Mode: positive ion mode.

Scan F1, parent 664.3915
81.0704/9.6 "C6H9+";83.0860/11.0 "C6H11+";93.0702/11.5 "C7H9+";95.0859/12.5 "C7H11+";97.1015/30.2 "C7H13+";
107.0857/21.2 "C8H11+";109.1013/19.2 "C8H13+";125.0961/52.0 "C8H13O+";133.1011/35.6 "C10H13+";135.0805/9.4 "C9H11O+";
151.1115/26.9 "C10H15O+";153.0908/9.8 "C9H13O2+";171.1037/9.3;184.0729/23.6 "C9H12O4+•";189.1117/46.6 "C9H17O4+";
215.1269/10.9 "C11H19O4+";227.1273/100.0 "C12H19O4+";228.1344/16.5;245.1376/21.9 "C12H21O5+";253.1427/23.8 "C14H21O4+";
397.2283/12.5;415.2322/25.6 "C21H35O8+";423.2373/17.5;441.2477/35.2 "C23H37O8+";459.2584/20.3 "C23H39O9+";
593.3306/9.9 "C32H49O10+ (H9NO3 lost)";611.3400/12.1 "C32H51O11+ (2 H2O + NH3 lost)";629.3501/11.6 "C32H53O12+ (H2O + NH3 lost)"
Result: Likely formula C32H54O13 ([M+NH4]+, ion C32H58NO13+). (p = 0.99). Observed at 4.7 min.

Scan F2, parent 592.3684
79.0547/6.9 "C6H7+";81.0703/4.7 "C6H9+";83.0860/13.2 "C6H11+";97.1015/53.1 "C7H13+";98.1048/4.1;
107.0857/17.7 "C8H11+";125.0961/89.8 "C8H13O+";126.0994/8.2;135.0803/7.8 "C9H11O+";143.1064/11.7 "C8H15O2+";
153.0908/14.2 "C9H13O2+";171.1013/23.7 "C9H15O3+";189.1118/100.0 "C9H17O4+";190.1152/10.2;227.1273/94.6 "C12H19O4+";
228.1308/14.1;245.1379/26.1 "C12H21O5+";369.2264/46.3 "C20H33O6+";370.2299/12.3;387.2370/64.2 "C20H35O7+";
388.2405/17.5;397.2214/13.1;415.2319/33.8 "C21H35O8+";416.2351/9.8;539.3206/27.3 "C29H47O9+ (2 H2O + NH3 lost)";
540.3240/11.8;557.3312/25.8 "C29H49O10+ (H2O + NH3 lost)";558.3344/11.2
Result: Likely formula C29H50O11 ([M+NH4]+, ion C29H54NO11+). (p = 1.00). Observed at 4.8 min.

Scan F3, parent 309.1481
91.0546/6.9 "C7H7+";105.0701/13.0 "C8H9+";107.0493/40.4 "C7H7O+";117.0699/6.7 "C9H9+";131.0492/12.7 "C9H7O+";
131.0854/8.2 "C10H11+";133.0646/45.2 "C9H9O+";137.0595/59.4 "C8H9O2+";147.0438/19.5 "C9H7O2+";147.0802/16.2 "C10H11O+";
149.0594/7.7 "C9H9O2+";157.0646/11.3 "C11H9O+";161.0594/32.7 "C10H9O2+";162.0672/58.6 "C10H10O2+•";163.0746/14.0 "C10H11O2+";
171.0800/8.4 "C12H11O+";175.0751/8.6 "C11H11O2+";185.0958/19.5 "C13H13O+";201.0905/7.0 "C13H13O2+";207.0800/10.6 "C15H11O+";
229.0854/19.7 "C14H13O3+ (C6H8 lost)";235.0748/43.7 "C16H11O2+ (C4H10O lost)";236.0785/8.9;249.1270/13.3 "C18H17O+ (C2H4O2 lost)";255.1010/17.0 "C16H15O3+ (C4H6 lost)";
267.1009/20.7 "C17H15O3+ (C3H6 lost)";277.1216/18.3 "C19H17O2+ (CH4O lost)";309.1476/100.0 "C20H21O3+ precursor"
Result: Composition C20H21O3+; not identified further. (p = 0.98). Observed at 4.5 min.

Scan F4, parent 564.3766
79.0547/12.5 "C6H7+";81.0703/10.6 "C6H9+";83.0860/18.2 "C6H11+";97.1015/57.4 "C7H13+";107.0857/24.9 "C8H11+";
123.0416/5.5;125.0961/100.0 "C8H13O+";126.0993/10.4;135.0802/7.0 "C9H11O+";143.1064/25.2 "C8H15O2+";
153.0908/11.5 "C9H13O2+";171.1015/13.9 "C9H15O3+";189.1118/78.5 "C9H17O4+";190.1154/9.6;199.1324/12.2 "C11H19O3+";
217.1428/22.2 "C11H21O4+";227.1272/30.6 "C12H19O4+";245.1380/30.0 "C12H21O5+";267.1949/6.2 "C16H27O3+";359.2421/37.6 "C19H35O6+";
360.2455/9.7;369.2264/36.3;370.2303/9.7;387.2370/83.7 "C20H35O7+";388.2405/21.6;
511.3262/18.9 "C28H47O8+ (2 H2O + NH3 lost)";529.3370/28.4 "C28H49O9+ (H2O + NH3 lost)";530.3406/12.9
Result: Likely formula C28H50O10 ([M+NH4]+, ion C28H54NO10+). (p = 0.96). Observed at 4.7 min.

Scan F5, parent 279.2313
79.0548/23.3 "C6H7+";81.0704/98.0 "C6H9+";83.0861/22.5 "C6H11+";93.0702/67.1 "C7H9+";95.0858/100.0 "C7H11+";
97.0652/23.4 "C6H9O+";99.0443/29.7;99.0817/26.3;105.0701/39.3 "C8H9+";107.0858/54.2 "C8H11+";
109.0650/37.0 "C7H9O+";109.1013/67.5 "C8H13+";111.0806/24.5 "C7H11O+";119.0857/37.0 "C9H11+";121.1012/81.4 "C9H13+";
123.1168/29.6 "C9H15+";125.0597/35.4;133.1012/46.4 "C10H13+";135.1168/55.0 "C10H15+";147.1166/25.0 "C11H15+";
149.0232/60.0;149.1322/24.5 "C11H17+";151.1116/28.3 "C10H15O+";153.1270/24.2;159.1166/22.9;
163.1113/22.2 "C11H15O+";173.1321/26.0;175.1480/79.4
Result: C18H30O2, [M+H]+: FA 18:3 or an isomer (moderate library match). Class: fatty acid. Observed at 4.6 min.

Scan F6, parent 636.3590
81.0704/12.4 "C6H9+";83.0860/15.6 "C6H11+";93.0702/9.7 "C7H9+";95.0858/22.3 "C7H11+";97.1015/29.3 "C7H13+";
107.0856/20.6 "C8H11+";109.1015/16.2 "C8H13+";111.0806/12.2 "C7H11O+";123.0803/9.7 "C8H11O+";125.0960/52.0 "C8H13O+";
135.0802/8.6 "C9H11O+";153.0926/8.4;159.1034/10.7 "C11H13N+•";171.1022/14.0 "C9H15O3+";175.0986/10.2 "C11H13NO+•";
189.1119/57.4 "C9H17O4+";213.1115/18.4 "C11H17O4+";227.1273/100.0 "C12H19O4+";228.1304/15.0;245.1373/15.7 "C12H21O5+";
385.2231/17.6 "C20H33O7+";397.2215/12.9 "C21H33O7+";413.2168/25.4 "C21H33O8+";415.2313/18.3 "C21H35O8+";431.2263/32.1 "C21H35O9+";
447.3443/8.6;555.3149/18.0 "C29H47O10+ (CH7NO3 lost)";601.3340/10.5
Result: Likely formula C30H50O13 ([M+NH4]+, ion C30H54NO13+). (p = 0.96). Observed at 4.6 min.

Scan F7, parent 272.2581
81.0703/1.3 "C6H9+";83.0860/0.9 "C6H11+";85.0660/0.7;85.1015/1.6 "C6H13+";93.0703/0.9 "C7H9+";
95.0858/1.8 "C7H11+";97.1016/1.0 "C7H13+";99.0815/0.6;100.0770/0.6;101.0609/0.8;
104.0709/20.7 "C4H10NO2+";105.0750/1.0;106.0873/0.7;107.0870/0.8;109.1014/1.3 "C8H13+";
119.0869/0.7;121.1025/0.7;135.1183/0.6;145.1026/0.7;147.1181/0.7;
199.0987/0.8;217.1977/0.6;237.1879/0.8;240.2349/0.8;254.2474/4.4 "C16H32NO+ (H2O lost)";
255.2547/0.8;256.2664/0.6;272.2579/100.0 "C16H34NO2+ precursor"
Result: Composition C16H34NO2+; not identified further. (p = 1.00). Observed at 4.5 min.

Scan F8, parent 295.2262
81.0704/38.9 "C6H9+";83.0860/16.3 "C6H11+";93.0702/29.1 "C7H9+";95.0859/51.8 "C7H11+";99.0444/17.1 "C5H7O2+";
99.0807/18.6 "C6H11O+";105.0702/13.9 "C8H9+";107.0857/42.4 "C8H11+";109.0649/12.8 "C7H9O+";109.1014/26.7 "C8H13+";
111.0806/13.3 "C7H11O+";119.0856/16.4 "C9H11+";121.1012/64.0 "C9H13+";123.0805/32.0 "C8H11O+";123.1169/12.6 "C9H15+";
125.0961/29.1 "C8H13O+";133.0648/37.0 "C9H9O+";133.1028/16.6;135.1167/29.1 "C10H15+";137.0960/14.5 "C9H13O+";
137.1324/16.4 "C10H17+";139.1116/15.9 "C9H15O+";147.1166/12.3 "C11H15+";149.1323/26.6 "C11H17+";177.1635/100.0 "C13H21+";
178.1670/17.3;277.2202/27.9;279.2358/12.0
Result: Likely formula C18H30O3 ([M+H]+, ion C18H31O3+). (p = 0.94). Observed at 4.5 min.

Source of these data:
Listed for the study as a whole: Homo sapiens, environmental samples
MS platform: Orbitrap (Q-Exactive)
Preparation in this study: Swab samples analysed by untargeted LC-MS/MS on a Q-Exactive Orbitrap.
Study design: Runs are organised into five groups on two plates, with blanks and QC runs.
Sample metadata: material: swab
